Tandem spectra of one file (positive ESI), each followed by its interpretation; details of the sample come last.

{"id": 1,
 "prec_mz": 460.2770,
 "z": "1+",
 "peaks": [[60.8859,4],[73.0288,24,"C3H5O2+"],[89.0598,100,"C4H9O2+"],[133.0862,80],[177.1123,19,"C8H17O4+"],[253.2441,6],[283.1751,23,"C12H27O7+"],[347.1695,8,"C16H27O8+"]]}
Interpretation: Likely formula C19H38O11 ([M+NH4]+, ion C19H42NO11+). Likely class: Carboxylic acids and derivatives. (p = 0.93). RT 1.9 min.
Ranked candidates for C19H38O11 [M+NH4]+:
  O=COCCOCCOCCOCCOCCOCCOCCOCCOCCO (in silico): 21%
  other: 79%

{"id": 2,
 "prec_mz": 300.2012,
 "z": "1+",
 "peaks": [[87.0441,5,"C4H7O2+"],[89.0598,100,"C4H9O2+ (piece *CCOCCO)"],[133.0859,62],[177.1123,17],[230.9298,7],[248.9403,18],[283.1747,37,"C12H27O7+"]]}
Interpretation: [M+NH4]+ of C12H26O7: Hexaethylene glycol, OCCOCCOCCOCCOCCOCCO. Likely class: Organooxygen compounds. (p = 0.92). RT 1.9 min.
Ranked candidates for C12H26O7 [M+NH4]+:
  Hexaethylene glycol, OCCOCCOCCOCCOCCOCCO: 92%
  other: 8%

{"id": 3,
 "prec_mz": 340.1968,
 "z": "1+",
 "peaks": [[87.0439,17,"C4H7O2+"],[89.0597,42,"C4H9O2+"],[101.0599,10,"C5H9O2+"],[102.0550,100,"C4H8NO2+"],[103.0390,17,"C4H7O3+"],[133.0860,22],[312.8788,11],[340.1933,19,"C14H30NO8+ precursor"]]}
Interpretation: Likely formula C14H29NO8 ([M+H]+, ion C14H30NO8+). Likely class: Carboxylic acids and derivatives. (p = 0.97). RT 1.9 min.
Ranked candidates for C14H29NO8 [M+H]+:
  NC(=O)COCCOCCOCCOCCOCCOCCO: 30%
  CNC(=O)OCCOCCOCCOCCOCCOCCO: 18%
  NCC(=O)OCCOCCOCCOCCOCCOCCO: 17%
  other: 35%

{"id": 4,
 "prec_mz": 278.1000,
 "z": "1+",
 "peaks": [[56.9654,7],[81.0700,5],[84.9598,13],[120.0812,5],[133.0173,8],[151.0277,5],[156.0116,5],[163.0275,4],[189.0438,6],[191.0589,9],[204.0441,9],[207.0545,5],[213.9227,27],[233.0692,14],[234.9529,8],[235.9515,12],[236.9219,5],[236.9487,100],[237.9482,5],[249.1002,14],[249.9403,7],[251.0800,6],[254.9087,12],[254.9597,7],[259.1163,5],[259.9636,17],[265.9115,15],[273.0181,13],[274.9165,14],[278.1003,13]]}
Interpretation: Unknown. RT 2.0 min.

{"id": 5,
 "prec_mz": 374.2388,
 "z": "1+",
 "peaks": [[57.0339,8,"C3H5O+"],[87.0442,37,"C4H7O2+"],[89.0598,100,"C4H9O2+"],[99.0441,4,"C5H7O2+"],[101.0597,12,"C5H9O2+"],[103.0390,18,"C4H7O3+"],[133.0861,54],[163.0966,4,"C7H15O4+"],[175.0968,5,"C8H15O4+"],[177.1129,15,"C8H17O4+"],[332.9164,5],[348.8642,5],[356.8943,11],[357.2128,21,"C15H33O9+"]]}
Interpretation: Likely formula C15H32O9 ([M+NH4]+, ion C15H36NO9+). Likely class: Glycerolipids. (p = 0.95). RT 2.0 min.

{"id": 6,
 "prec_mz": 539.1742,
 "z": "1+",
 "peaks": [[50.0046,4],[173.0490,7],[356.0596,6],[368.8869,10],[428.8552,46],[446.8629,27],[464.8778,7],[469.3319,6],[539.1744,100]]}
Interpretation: Unassigned. RT 2.0 min.

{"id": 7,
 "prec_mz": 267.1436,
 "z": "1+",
 "peaks": [[59.0496,29,"C3H7O+"],[72.0812,4],[84.9599,10],[86.0967,5],[87.0444,6,"C4H7O2+"],[89.0597,35,"C4H9O2+"],[99.0441,11,"C5H7O2+"],[103.0391,4,"C4H7O3+"],[117.0546,100,"C5H9O3+"],[133.0861,17],[161.0814,4,"C7H13O4+"],[209.0787,10],[220.1343,5],[234.9521,21],[244.9361,74],[262.9465,18]]}
Interpretation: Likely formula C11H22O7 ([M+H]+, ion C11H23O7+). (p = 0.98). RT 2.0 min.

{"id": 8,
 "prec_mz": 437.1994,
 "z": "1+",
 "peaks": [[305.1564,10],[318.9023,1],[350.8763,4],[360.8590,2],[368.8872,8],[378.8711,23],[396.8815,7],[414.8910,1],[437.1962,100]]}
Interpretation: Unassigned. RT 2.0 min.

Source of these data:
Organism: Homo sapiens
Acquired on: Q Exactive
Study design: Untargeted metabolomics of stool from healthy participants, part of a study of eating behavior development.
Method: C18 RP-UHPLC, Q Exactive, positive mode
Extract: ethanol-water (9:1)
Material: stool
Clinical group: healthy
Project: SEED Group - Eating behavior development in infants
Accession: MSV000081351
